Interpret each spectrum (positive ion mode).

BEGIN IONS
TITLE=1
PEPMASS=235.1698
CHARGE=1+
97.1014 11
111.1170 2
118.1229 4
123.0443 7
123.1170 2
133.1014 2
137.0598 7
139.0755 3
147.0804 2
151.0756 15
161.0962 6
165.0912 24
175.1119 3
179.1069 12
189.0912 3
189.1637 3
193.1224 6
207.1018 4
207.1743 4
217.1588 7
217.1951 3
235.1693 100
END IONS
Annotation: Composition C15H23O2+; not identified further. Elutes at 18.4 min.
Peak formulas, by exact mass: 97.1014: C7H13+ (C8H10O2 lost); 111.1170: C8H15+ (C7H8O2 lost); 123.0443: C7H7O2+ (C8H16 lost); 123.1170: C9H15+ (C6H8O2 lost); 133.1014: C10H13+ (C5H10O2 lost); 137.0598: C8H9O2+ (C7H14 lost); 139.0755: C8H11O2+ (C7H12 lost); 147.0804: C10H11O+ (C5H12O lost); 151.0756: C9H11O2+ (C6H12 lost); 161.0962: C11H13O+ (C4H10O lost); 165.0912: C10H13O2+ (C5H10 lost); 175.1119: C12H15O+ (C3H8O lost); 179.1069: C11H15O2+ (C4H8 lost); 189.1637: C14H21+ (CH2O2 lost); 193.1224: C12H17O2+ (C3H6 lost); 207.1743: C14H23O+ (CO lost); 217.1588: C15H21O+ (H2O lost); 235.1693: precursor

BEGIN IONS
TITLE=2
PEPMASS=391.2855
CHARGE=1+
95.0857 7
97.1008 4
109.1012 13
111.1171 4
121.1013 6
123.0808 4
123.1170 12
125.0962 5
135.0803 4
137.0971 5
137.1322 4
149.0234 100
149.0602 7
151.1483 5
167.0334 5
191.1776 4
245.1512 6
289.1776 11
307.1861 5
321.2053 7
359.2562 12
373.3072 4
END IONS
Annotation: C24H39O4+; most likely C24H38O4 as [M+H]+. No structure assigned. Elutes at 19.9 min.
Peak formulas, by exact mass: 95.0857: C7H11+; 109.1012: C8H13+; 121.1013: C9H13+; 123.1170: C9H15+; 125.0962: C8H13O+; 137.0971: C9H13O+; 137.1322: C10H17+; 149.0234: C8H5O3+; 149.0602: C9H9O2+; 151.1483: C11H19+; 167.0334: C8H7O4+; 321.2053: C19H29O4+ (C5H10 lost); 359.2562: C23H35O3+ (CH4O lost)

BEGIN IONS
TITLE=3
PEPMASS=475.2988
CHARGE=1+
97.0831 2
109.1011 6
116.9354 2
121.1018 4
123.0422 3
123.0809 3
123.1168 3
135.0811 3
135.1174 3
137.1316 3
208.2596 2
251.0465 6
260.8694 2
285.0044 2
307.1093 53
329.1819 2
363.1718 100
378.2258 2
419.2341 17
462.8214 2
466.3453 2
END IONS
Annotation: C28H44O4P+; most likely C28H43O4P as [M+H]+. No structure assigned. Likely class: Organic phosphoric acids and derivatives. Elutes at 20.0 min.
Peak formulas, by exact mass: 109.1011: C8H13+; 251.0465: C12H12O4P+; 307.1093: C16H20O4P+ (C12H24 lost); 363.1718: C20H28O4P+ (C8H16 lost); 419.2341: C24H36O4P+ (C4H8 lost)
Structure candidates for C28H43O4P [M+H]+, most likely first: bis(2,4-ditert-butylphenyl) hydrogen phosphate, CC(C)(C)c1ccc(OP(=O)(O)Oc2ccc(C(C)(C)C)cc2C(C)(C)C)c(C(C)(C)C)c1: 0.55; none of these: 0.45

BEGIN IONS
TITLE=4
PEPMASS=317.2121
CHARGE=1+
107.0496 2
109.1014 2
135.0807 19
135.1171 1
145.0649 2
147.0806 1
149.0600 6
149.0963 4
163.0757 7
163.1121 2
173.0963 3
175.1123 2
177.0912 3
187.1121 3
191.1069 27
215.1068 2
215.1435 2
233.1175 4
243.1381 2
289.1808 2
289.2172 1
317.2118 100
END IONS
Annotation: Composition C20H29O3+; not identified further. Elutes at 20.1 min.
Peak formulas, by exact mass: 107.0496: C7H7O+; 109.1014: C8H13+; 135.0807: C9H11O+ (C11H18O2 lost); 135.1171: C10H15+ (C10H14O3 lost); 145.0649: C10H9O+ (C10H20O2 lost); 147.0806: C10H11O+ (C10H18O2 lost); 149.0600: C9H9O2+ (C11H20O lost); 149.0963: C10H13O+ (C10H16O2 lost); 163.0757: C10H11O2+ (C10H18O lost); 163.1121: C11H15O+ (C9H14O2 lost); 173.0963: C12H13O+ (C8H16O2 lost); 175.1123: C12H15O+ (C8H14O2 lost); 177.0912: C11H13O2+ (C9H16O lost); 187.1121: C13H15O+ (C7H14O2 lost); 191.1069: C12H15O2+ (C8H14O lost); 215.1068: C14H15O2+ (C6H14O lost); 215.1435: C15H19O+ (C5H10O2 lost); 233.1175: C14H17O3+ (C6H12 lost); 243.1381: C16H19O2+ (C4H10O lost); 289.1808: C18H25O3+ (C2H4 lost); 289.2172: C19H29O2+ (CO lost); 317.2118: precursor

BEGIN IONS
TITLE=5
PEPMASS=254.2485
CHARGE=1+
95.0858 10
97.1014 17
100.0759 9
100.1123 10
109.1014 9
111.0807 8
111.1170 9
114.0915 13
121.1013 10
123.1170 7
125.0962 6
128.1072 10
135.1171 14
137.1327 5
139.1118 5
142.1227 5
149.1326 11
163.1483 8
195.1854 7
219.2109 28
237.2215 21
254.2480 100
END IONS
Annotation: C16H32NO+; most likely C16H31NO as [M+H]+. No structure assigned. Likely class: Fatty Acyls. Elutes at 20.2 min.
Peak formulas, by exact mass: 95.0858: C7H11+ (C9H21NO lost); 97.1014: C7H13+ (C9H19NO lost); 100.0759: C5H10NO+ (C11H22 lost); 100.1123: C6H14N+ (C10H18O lost); 109.1014: C8H13+ (C8H19NO lost); 111.0807: C7H11O+ (C9H21N lost); 111.1170: C8H15+ (C8H17NO lost); 114.0915: C6H12NO+ (C10H20 lost); 121.1013: C9H13+ (C7H19NO lost); 123.1170: C9H15+ (C7H17NO lost); 125.0962: C8H13O+ (C8H19N lost); 128.1072: C7H14NO+ (C9H18 lost); 135.1171: C10H15+ (C6H17NO lost); 137.1327: C10H17+ (C6H15NO lost); 139.1118: C9H15O+ (C7H17N lost); 142.1227: C8H16NO+ (C8H16 lost); 219.2109: C16H27+ (H2O + NH3 lost); 237.2215: C16H29O+ (NH3 lost); 254.2480: precursor

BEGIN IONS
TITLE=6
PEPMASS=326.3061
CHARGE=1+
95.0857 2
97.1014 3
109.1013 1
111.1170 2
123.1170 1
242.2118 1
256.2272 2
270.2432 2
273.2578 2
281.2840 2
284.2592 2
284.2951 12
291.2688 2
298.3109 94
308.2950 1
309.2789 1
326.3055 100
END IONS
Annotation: Composition C20H40NO2+; not identified further. Elutes at 20.3 min.
Peak formulas, by exact mass: 284.2951: C18H38NO+ (C2H2O lost); 298.3109: C19H40NO+ (CO lost); 326.3055: precursor

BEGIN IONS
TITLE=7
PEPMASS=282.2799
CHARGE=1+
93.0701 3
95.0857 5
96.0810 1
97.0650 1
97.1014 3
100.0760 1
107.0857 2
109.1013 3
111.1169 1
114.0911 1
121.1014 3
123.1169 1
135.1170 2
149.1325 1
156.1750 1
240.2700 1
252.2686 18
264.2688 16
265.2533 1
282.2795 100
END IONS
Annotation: Composition C18H36NO+; not identified further. Elutes at 20.5 min.
Peak formulas, by exact mass: 93.0701: C7H9+ (C11H27NO lost); 95.0857: C7H11+ (C11H25NO lost); 96.0810: C6H10N+ (C12H26O lost); 97.0650: C6H9O+ (C12H27N lost); 97.1014: C7H13+ (C11H23NO lost); 100.0760: C5H10NO+ (C13H26 lost); 107.0857: C8H11+ (C10H25NO lost); 109.1013: C8H13+ (C10H23NO lost); 111.1169: C8H15+ (C10H21NO lost); 121.1014: C9H13+ (C9H23NO lost); 123.1169: C9H15+ (C9H21NO lost); 135.1170: C10H15+ (C8H21NO lost); 149.1325: C11H17+ (C7H19NO lost); 240.2700: C16H34N+ (C2H2O lost); 252.2686: C17H34N+ (CH2O lost); 264.2688: C18H34N+ (H2O lost); 265.2533: C18H33O+ (NH3 lost); 282.2795: precursor

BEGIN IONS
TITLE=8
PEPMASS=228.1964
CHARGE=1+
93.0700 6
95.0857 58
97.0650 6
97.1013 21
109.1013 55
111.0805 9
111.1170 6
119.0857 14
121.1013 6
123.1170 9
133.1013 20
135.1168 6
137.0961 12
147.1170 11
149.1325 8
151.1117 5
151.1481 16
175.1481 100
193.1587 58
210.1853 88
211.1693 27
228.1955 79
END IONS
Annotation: Composition C13H26NO2+; not identified further. Elutes at 21.0 min.
Peak formulas, by exact mass: 93.0700: C7H9+ (C6H17NO2 lost); 95.0857: C7H11+ (C6H15NO2 lost); 97.0650: C6H9O+ (C7H17NO lost); 97.1013: C7H13+ (C6H13NO2 lost); 109.1013: C8H13+ (C5H13NO2 lost); 111.0805: C7H11O+ (C6H15NO lost); 111.1170: C8H15+ (C5H11NO2 lost); 119.0857: C9H11+ (C4H15NO2 lost); 121.1013: C9H13+ (C4H13NO2 lost); 123.1170: C9H15+ (C4H11NO2 lost); 133.1013: C10H13+ (C3H13NO2 lost); 135.1168: C10H15+ (C3H11NO2 lost); 147.1170: C11H15+ (C2H11NO2 lost); 149.1325: C11H17+ (C2H9NO2 lost); 151.1117: C10H15O+ (C3H11NO lost); 151.1481: C11H19+ (C2H7NO2 lost); 175.1481: C13H19+ (2 H2O + NH3 lost); 193.1587: C13H21O+ (H2O + NH3 lost); 210.1853: C13H24NO+ (H2O lost); 211.1693: C13H23O2+ (NH3 lost); 228.1955: precursor

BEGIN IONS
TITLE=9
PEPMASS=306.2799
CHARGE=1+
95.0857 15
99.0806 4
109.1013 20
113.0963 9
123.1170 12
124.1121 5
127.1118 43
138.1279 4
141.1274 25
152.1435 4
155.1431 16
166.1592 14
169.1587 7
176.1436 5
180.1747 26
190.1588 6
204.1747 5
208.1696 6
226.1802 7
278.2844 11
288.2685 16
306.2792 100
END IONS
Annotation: Composition C20H36NO+; not identified further. Elutes at 21.3 min.
Peak formulas, by exact mass: 95.0857: C7H11+; 99.0806: C6H11O+; 109.1013: C8H13+ (C12H23NO lost); 113.0963: C7H13O+ (C13H23N lost); 123.1170: C9H15+ (C11H21NO lost); 124.1121: C8H14N+ (C12H22O lost); 127.1118: C8H15O+ (C12H21N lost); 138.1279: C9H16N+ (C11H20O lost); 141.1274: C9H17O+ (C11H19N lost); 152.1435: C10H18N+ (C10H18O lost); 155.1431: C10H19O+ (C10H17N lost); 166.1592: C11H20N+ (C9H16O lost); 169.1587: C11H21O+ (C9H15N lost); 176.1436: C12H18N+ (C8H18O lost); 180.1747: C12H22N+ (C8H14O lost); 190.1588: C13H20N+ (C7H16O lost); 204.1747: C14H22N+ (C6H14O lost); 208.1696: C13H22NO+ (C7H14 lost); 278.2844: C19H36N+ (CO lost); 288.2685: C20H34N+ (H2O lost); 306.2792: precursor

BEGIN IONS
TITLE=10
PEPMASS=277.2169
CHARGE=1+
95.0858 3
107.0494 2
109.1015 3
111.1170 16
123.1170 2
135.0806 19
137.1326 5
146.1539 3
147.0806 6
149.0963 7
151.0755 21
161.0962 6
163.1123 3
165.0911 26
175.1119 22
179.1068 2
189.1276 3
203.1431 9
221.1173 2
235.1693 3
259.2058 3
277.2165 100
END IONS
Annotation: Composition C18H29O2+; not identified further. Elutes at 21.8 min.
Peak formulas, by exact mass: 95.0858: C7H11+ (C11H18O2 lost); 107.0494: C7H7O+ (C11H22O lost); 109.1015: C8H13+ (C10H16O2 lost); 111.1170: C8H15+ (C10H14O2 lost); 123.1170: C9H15+ (C9H14O2 lost); 135.0806: C9H11O+ (C9H18O lost); 137.1326: C10H17+ (C8H12O2 lost); 147.0806: C10H11O+ (C8H18O lost); 149.0963: C10H13O+ (C8H16O lost); 151.0755: C9H11O2+ (C9H18 lost); 161.0962: C11H13O+ (C7H16O lost); 163.1123: C11H15O+ (C7H14O lost); 165.0911: C10H13O2+ (C8H16 lost); 175.1119: C12H15O+ (C6H14O lost); 179.1068: C11H15O2+ (C7H14 lost); 189.1276: C13H17O+ (C5H12O lost); 203.1431: C14H19O+ (C4H10O lost); 235.1693: C15H23O2+ (C3H6 lost); 259.2058: C18H27O+ (H2O lost); 277.2165: precursor

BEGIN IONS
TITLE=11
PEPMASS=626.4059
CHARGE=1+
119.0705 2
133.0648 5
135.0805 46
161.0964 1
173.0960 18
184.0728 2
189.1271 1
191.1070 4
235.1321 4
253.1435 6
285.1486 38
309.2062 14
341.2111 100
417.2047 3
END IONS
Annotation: C37H56NO7+; most likely C37H52O7 as [M+NH4]+. No structure assigned. Likely class: Benzene and substituted derivatives. Elutes at 22.0 min.
Peak formulas, by exact mass: 133.0648: C9H9O+; 135.0805: C9H11O+; 173.0960: C12H13O+; 191.1070: C12H15O2+; 253.1435: C14H21O4+; 285.1486: C18H21O3+; 309.2062: C18H29O4+; 341.2111: C22H29O3+

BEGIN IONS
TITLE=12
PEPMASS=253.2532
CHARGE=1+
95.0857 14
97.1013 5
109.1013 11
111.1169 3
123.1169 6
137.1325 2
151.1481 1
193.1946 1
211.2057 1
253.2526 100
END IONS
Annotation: Composition C17H33O+; not identified further. Elutes at 22.7 min.
Peak formulas, by exact mass: 95.0857: C7H11+ (C10H22O lost); 97.1013: C7H13+ (C10H20O lost); 109.1013: C8H13+ (C9H20O lost); 111.1169: C8H15+ (C9H18O lost); 123.1169: C9H15+ (C8H18O lost); 137.1325: C10H17+ (C7H16O lost); 151.1481: C11H19+ (C6H14O lost); 193.1946: C14H25+ (C3H8O lost); 211.2057: C14H27O+ (C3H6 lost); 253.2526: precursor
Structure candidates for C17H34O2 [M+H-H2O]+, most likely first: 1-hydroxyheptadecan-4-one, CCCCCCCCCCCCCC(=O)CCCO: 0.11; 2-hydroxyheptadecan-4-one, CCCCCCCCCCCCCC(=O)CC(C)O: 0.09; 4-hydroxyheptadecan-6-one, CCCCCCCCCCCC(=O)CC(O)CCC: 0.09; FA 17:0, CCCCCCCCCCCCCCCCC(=O)O: 0.05; none of these: 0.66

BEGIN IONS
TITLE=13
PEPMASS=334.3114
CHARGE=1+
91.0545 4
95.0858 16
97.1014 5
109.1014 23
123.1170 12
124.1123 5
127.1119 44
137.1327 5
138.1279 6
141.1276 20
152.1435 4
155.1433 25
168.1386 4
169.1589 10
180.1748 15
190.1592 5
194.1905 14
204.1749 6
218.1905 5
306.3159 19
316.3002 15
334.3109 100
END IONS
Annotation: Composition C22H40NO+; not identified further. Elutes at 25.3 min.
Peak formulas, by exact mass: 91.0545: C7H7+; 95.0858: C7H11+; 97.1014: C7H13+; 109.1014: C8H13+; 123.1170: C9H15+; 124.1123: C8H14N+; 127.1119: C8H15O+; 137.1327: C10H17+ (C12H23NO lost); 138.1279: C9H16N+ (C13H24O lost); 141.1276: C9H17O+ (C13H23N lost); 152.1435: C10H18N+ (C12H22O lost); 155.1433: C10H19O+ (C12H21N lost); 168.1386: C10H18NO+ (C12H22 lost); 169.1589: C11H21O+ (C11H19N lost); 180.1748: C12H22N+ (C10H18O lost); 190.1592: C13H20N+ (C9H20O lost); 194.1905: C13H24N+ (C9H16O lost); 204.1749: C14H22N+ (C8H18O lost); 218.1905: C15H24N+ (C7H16O lost); 306.3159: C21H40N+ (CO lost); 316.3002: C22H38N+ (H2O lost); 334.3109: precursor

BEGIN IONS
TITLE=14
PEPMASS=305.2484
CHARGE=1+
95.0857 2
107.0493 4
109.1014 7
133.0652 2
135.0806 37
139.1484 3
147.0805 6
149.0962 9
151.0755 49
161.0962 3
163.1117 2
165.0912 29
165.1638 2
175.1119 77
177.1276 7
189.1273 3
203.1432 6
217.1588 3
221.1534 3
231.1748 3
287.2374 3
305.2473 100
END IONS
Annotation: Composition C20H33O2+; not identified further. Elutes at 25.6 min.
Peak formulas, by exact mass: 107.0493: C7H7O+ (C13H26O lost); 109.1014: C8H13+ (C12H20O2 lost); 135.0806: C9H11O+ (C11H22O lost); 147.0805: C10H11O+ (C10H22O lost); 149.0962: C10H13O+ (C10H20O lost); 151.0755: C9H11O2+ (C11H22 lost); 165.0912: C10H13O2+ (C10H20 lost); 175.1119: C12H15O+ (C8H18O lost); 177.1276: C12H17O+ (C8H16O lost); 189.1273: C13H17O+ (C7H16O lost); 203.1432: C14H19O+ (C6H14O lost); 221.1534: C14H21O2+ (C6H12 lost); 287.2374: C20H31O+ (H2O lost); 305.2473: precursor

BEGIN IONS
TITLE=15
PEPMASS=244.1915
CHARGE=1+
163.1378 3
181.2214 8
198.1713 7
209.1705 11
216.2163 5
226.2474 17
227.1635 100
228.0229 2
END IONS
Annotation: Composition C13H26NO3+; not identified further. Elutes at 26.6 min.
Peak formulas, by exact mass: 227.1635: C13H23O3+ (NH3 lost)

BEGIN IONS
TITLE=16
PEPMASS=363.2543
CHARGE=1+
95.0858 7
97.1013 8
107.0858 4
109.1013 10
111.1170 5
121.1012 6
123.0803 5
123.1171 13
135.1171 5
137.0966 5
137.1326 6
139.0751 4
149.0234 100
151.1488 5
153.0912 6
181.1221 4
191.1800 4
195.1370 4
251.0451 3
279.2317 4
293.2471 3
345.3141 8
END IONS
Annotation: C22H35O4+; most likely C22H34O4 as [M+H]+. No structure assigned. Likely class: Benzene and substituted derivatives. Elutes at 27.1 min.
Peak formulas, by exact mass: 95.0858: C7H11+; 97.1013: C7H13+; 107.0858: C8H11+; 109.1013: C8H13+; 111.1170: C8H15+; 121.1012: C9H13+; 123.0803: C8H11O+; 123.1171: C9H15+; 135.1171: C10H15+; 137.0966: C9H13O+; 137.1326: C10H17+; 139.0751: C8H11O2+; 149.0234: C8H5O3+; 151.1488: C11H19+; 153.0912: C9H13O2+; 181.1221: C11H17O2+ (C11H18O2 lost)

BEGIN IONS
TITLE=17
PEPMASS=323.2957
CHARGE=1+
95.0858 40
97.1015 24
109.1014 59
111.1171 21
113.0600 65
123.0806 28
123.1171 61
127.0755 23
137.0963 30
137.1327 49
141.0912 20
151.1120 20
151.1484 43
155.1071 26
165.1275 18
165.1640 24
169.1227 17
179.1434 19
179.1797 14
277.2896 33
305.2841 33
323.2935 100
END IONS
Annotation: C21H39O2+; most likely C21H38O2 as [M+H]+. No structure assigned. Elutes at 27.4 min.
Peak formulas, by exact mass: 95.0858: C7H11+; 97.1015: C7H13+; 109.1014: C8H13+; 111.1171: C8H15+; 113.0600: C6H9O2+; 123.0806: C8H11O+; 123.1171: C9H15+; 127.0755: C7H11O2+ (C14H28 lost); 137.0963: C9H13O+ (C12H26O lost); 137.1327: C10H17+ (C11H22O2 lost); 141.0912: C8H13O2+ (C13H26 lost); 151.1120: C10H15O+ (C11H24O lost); 151.1484: C11H19+ (C10H20O2 lost); 155.1071: C9H15O2+ (C12H24 lost); 165.1275: C11H17O+ (C10H22O lost); 165.1640: C12H21+ (C9H18O2 lost); 169.1227: C10H17O2+ (C11H22 lost); 179.1434: C12H19O+ (C9H20O lost); 179.1797: C13H23+ (C8H16O2 lost); 277.2896: C20H37+ (CH2O2 lost); 305.2841: C21H37O+ (H2O lost); 323.2935: precursor

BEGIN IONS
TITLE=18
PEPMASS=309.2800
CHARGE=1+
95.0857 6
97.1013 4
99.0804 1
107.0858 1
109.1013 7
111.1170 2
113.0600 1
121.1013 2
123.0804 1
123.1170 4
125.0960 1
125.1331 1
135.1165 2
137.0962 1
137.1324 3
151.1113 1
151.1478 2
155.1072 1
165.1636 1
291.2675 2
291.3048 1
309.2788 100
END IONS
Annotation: Composition C20H37O2+; not identified further. Elutes at 27.5 min.
Peak formulas, by exact mass: 95.0857: C7H11+; 97.1013: C7H13+; 99.0804: C6H11O+; 107.0858: C8H11+; 109.1013: C8H13+; 111.1170: C8H15+ (C12H22O2 lost); 113.0600: C6H9O2+ (C14H28 lost); 121.1013: C9H13+ (C11H24O2 lost); 123.0804: C8H11O+ (C12H26O lost); 123.1170: C9H15+ (C11H22O2 lost); 125.0960: C8H13O+ (C12H24O lost); 125.1331: C9H17+ (C11H20O2 lost); 135.1165: C10H15+ (C10H22O2 lost); 137.0962: C9H13O+ (C11H24O lost); 137.1324: C10H17+ (C10H20O2 lost); 151.1113: C10H15O+ (C10H22O lost); 151.1478: C11H19+ (C9H18O2 lost); 155.1072: C9H15O2+ (C11H22 lost); 165.1636: C12H21+ (C8H16O2 lost); 291.2675: C20H35O+ (H2O lost); 309.2788: precursor

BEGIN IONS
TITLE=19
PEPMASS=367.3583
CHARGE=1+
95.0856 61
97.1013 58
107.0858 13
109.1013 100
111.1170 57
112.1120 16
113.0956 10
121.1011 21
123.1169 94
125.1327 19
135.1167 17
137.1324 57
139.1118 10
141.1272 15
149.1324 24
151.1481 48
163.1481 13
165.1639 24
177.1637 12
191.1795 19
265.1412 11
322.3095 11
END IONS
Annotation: C24H47O2+; most likely C24H46O2 as [M+H]+. No structure assigned. Elutes at 27.6 min.
Peak formulas, by exact mass: 95.0856: C7H11+; 97.1013: C7H13+; 107.0858: C8H11+; 109.1013: C8H13+; 111.1170: C8H15+; 113.0956: C7H13O+; 121.1011: C9H13+; 123.1169: C9H15+; 125.1327: C9H17+; 135.1167: C10H15+; 137.1324: C10H17+; 139.1118: C9H15O+; 141.1272: C9H17O+; 149.1324: C11H17+; 151.1481: C11H19+; 163.1481: C12H19+; 165.1639: C12H21+; 177.1637: C13H21+ (C11H26O2 lost); 191.1795: C14H23+ (C10H24O2 lost)

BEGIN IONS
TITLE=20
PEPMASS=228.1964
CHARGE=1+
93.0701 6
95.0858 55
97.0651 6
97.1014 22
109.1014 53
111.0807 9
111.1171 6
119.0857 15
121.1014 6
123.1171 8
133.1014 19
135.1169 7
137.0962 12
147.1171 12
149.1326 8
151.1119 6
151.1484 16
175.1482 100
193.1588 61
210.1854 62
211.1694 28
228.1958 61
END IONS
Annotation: Composition C13H26NO2+; not identified further. Likely class: Fatty Acyls. Elutes at 28.0 min.
Peak formulas, by exact mass: 93.0701: C7H9+ (C6H17NO2 lost); 95.0858: C7H11+ (C6H15NO2 lost); 97.0651: C6H9O+ (C7H17NO lost); 97.1014: C7H13+ (C6H13NO2 lost); 109.1014: C8H13+ (C5H13NO2 lost); 111.0807: C7H11O+ (C6H15NO lost); 111.1171: C8H15+ (C5H11NO2 lost); 119.0857: C9H11+ (C4H15NO2 lost); 121.1014: C9H13+ (C4H13NO2 lost); 123.1171: C9H15+ (C4H11NO2 lost); 133.1014: C10H13+ (C3H13NO2 lost); 135.1169: C10H15+ (C3H11NO2 lost); 147.1171: C11H15+ (C2H11NO2 lost); 149.1326: C11H17+ (C2H9NO2 lost); 151.1119: C10H15O+ (C3H11NO lost); 151.1484: C11H19+ (C2H7NO2 lost); 175.1482: C13H19+ (2 H2O + NH3 lost); 193.1588: C13H21O+ (H2O + NH3 lost); 210.1854: C13H24NO+ (H2O lost); 211.1694: C13H23O2+ (NH3 lost); 228.1958: precursor

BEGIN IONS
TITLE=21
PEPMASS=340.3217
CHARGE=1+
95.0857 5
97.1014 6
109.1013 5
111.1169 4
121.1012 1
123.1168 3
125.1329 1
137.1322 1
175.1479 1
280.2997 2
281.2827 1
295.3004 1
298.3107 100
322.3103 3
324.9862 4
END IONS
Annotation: Composition C21H42NO2+; not identified further. Elutes at 28.1 min.
Peak formulas, by exact mass: 95.0857: C7H11+; 97.1014: C7H13+; 109.1013: C8H13+; 298.3107: C19H40NO+ (C2H2O lost)

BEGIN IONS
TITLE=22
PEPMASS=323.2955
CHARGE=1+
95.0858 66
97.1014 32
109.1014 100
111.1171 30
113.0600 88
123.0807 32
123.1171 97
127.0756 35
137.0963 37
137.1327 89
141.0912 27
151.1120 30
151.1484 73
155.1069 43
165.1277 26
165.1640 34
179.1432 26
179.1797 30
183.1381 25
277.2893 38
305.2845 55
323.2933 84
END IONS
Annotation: C21H39O2+; most likely C21H38O2 as [M+H]+. No structure assigned. Elutes at 28.4 min.
Peak formulas, by exact mass: 95.0858: C7H11+; 97.1014: C7H13+; 109.1014: C8H13+; 111.1171: C8H15+; 113.0600: C6H9O2+; 123.0807: C8H11O+; 123.1171: C9H15+; 127.0756: C7H11O2+ (C14H28 lost); 137.0963: C9H13O+ (C12H26O lost); 137.1327: C10H17+ (C11H22O2 lost); 141.0912: C8H13O2+ (C13H26 lost); 151.1120: C10H15O+ (C11H24O lost); 151.1484: C11H19+ (C10H20O2 lost); 155.1069: C9H15O2+ (C12H24 lost); 165.1277: C11H17O+ (C10H22O lost); 165.1640: C12H21+ (C9H18O2 lost); 179.1432: C12H19O+ (C9H20O lost); 179.1797: C13H23+ (C8H16O2 lost); 183.1381: C11H19O2+ (C10H20 lost); 277.2893: C20H37+ (CH2O2 lost); 305.2845: C21H37O+ (H2O lost); 323.2933: precursor

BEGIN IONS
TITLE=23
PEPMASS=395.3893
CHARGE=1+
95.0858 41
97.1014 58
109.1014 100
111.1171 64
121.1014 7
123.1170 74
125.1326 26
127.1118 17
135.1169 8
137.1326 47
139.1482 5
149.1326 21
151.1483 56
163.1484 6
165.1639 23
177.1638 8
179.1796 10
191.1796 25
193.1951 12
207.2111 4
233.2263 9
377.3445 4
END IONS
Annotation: C26H51O2+; most likely C26H50O2 as [M+H]+. No structure assigned. Elutes at 29.5 min.
Peak formulas, by exact mass: 95.0858: C7H11+; 97.1014: C7H13+; 109.1014: C8H13+; 111.1171: C8H15+; 121.1014: C9H13+; 123.1170: C9H15+; 125.1326: C9H17+; 127.1118: C8H15O+; 135.1169: C10H15+; 137.1326: C10H17+; 139.1482: C10H19+; 149.1326: C11H17+; 151.1483: C11H19+; 163.1484: C12H19+; 165.1639: C12H21+; 177.1638: C13H21+; 179.1796: C13H23+; 191.1796: C14H23+; 193.1951: C14H25+; 207.2111: C15H27+ (C11H24O2 lost)

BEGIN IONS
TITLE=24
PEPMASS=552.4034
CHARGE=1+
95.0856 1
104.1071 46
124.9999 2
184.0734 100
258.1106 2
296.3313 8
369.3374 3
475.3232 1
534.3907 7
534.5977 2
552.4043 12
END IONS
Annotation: LPC 20:0, C28H58NO7P, [M+H]+; lysophosphatidylcholine by its class-specific fragments. Elutes at 29.5 min.
Peak formulas, by exact mass: 104.1071: C5H14NO+; 184.0734: C5H15NO4P+; 296.3313: C20H42N+; 534.3907: C28H57NO6P+ (H2O lost); 552.4043: precursor

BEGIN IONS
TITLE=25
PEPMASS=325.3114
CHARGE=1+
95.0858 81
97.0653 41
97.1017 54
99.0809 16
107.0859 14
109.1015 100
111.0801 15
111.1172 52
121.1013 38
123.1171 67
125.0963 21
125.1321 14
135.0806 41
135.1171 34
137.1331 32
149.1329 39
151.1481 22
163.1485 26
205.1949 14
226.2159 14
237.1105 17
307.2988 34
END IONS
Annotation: C21H41O2+; most likely C21H40O2 as [M+H]+. No structure assigned. Elutes at 29.9 min.
Peak formulas, by exact mass: 95.0858: C7H11+; 97.0653: C6H9O+; 97.1017: C7H13+; 99.0809: C6H11O+; 107.0859: C8H11+; 109.1015: C8H13+; 111.0801: C7H11O+; 111.1172: C8H15+; 121.1013: C9H13+; 123.1171: C9H15+; 125.0963: C8H13O+; 125.1321: C9H17+; 135.1171: C10H15+ (C11H26O2 lost); 137.1331: C10H17+ (C11H24O2 lost); 149.1329: C11H17+ (C10H24O2 lost); 151.1481: C11H19+ (C10H22O2 lost); 163.1485: C12H19+ (C9H22O2 lost); 307.2988: C21H39O+ (H2O lost)

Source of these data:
Source: Homo sapiens
Mass spectrometer: LTQ Orbitrap Velos
Preparation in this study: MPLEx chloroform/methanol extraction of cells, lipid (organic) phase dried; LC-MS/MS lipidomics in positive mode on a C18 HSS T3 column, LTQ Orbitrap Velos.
Material: primary lung fibroblasts
Time: 0 h
Method: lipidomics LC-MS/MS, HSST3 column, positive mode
Treatment: mock infection (control)
Project: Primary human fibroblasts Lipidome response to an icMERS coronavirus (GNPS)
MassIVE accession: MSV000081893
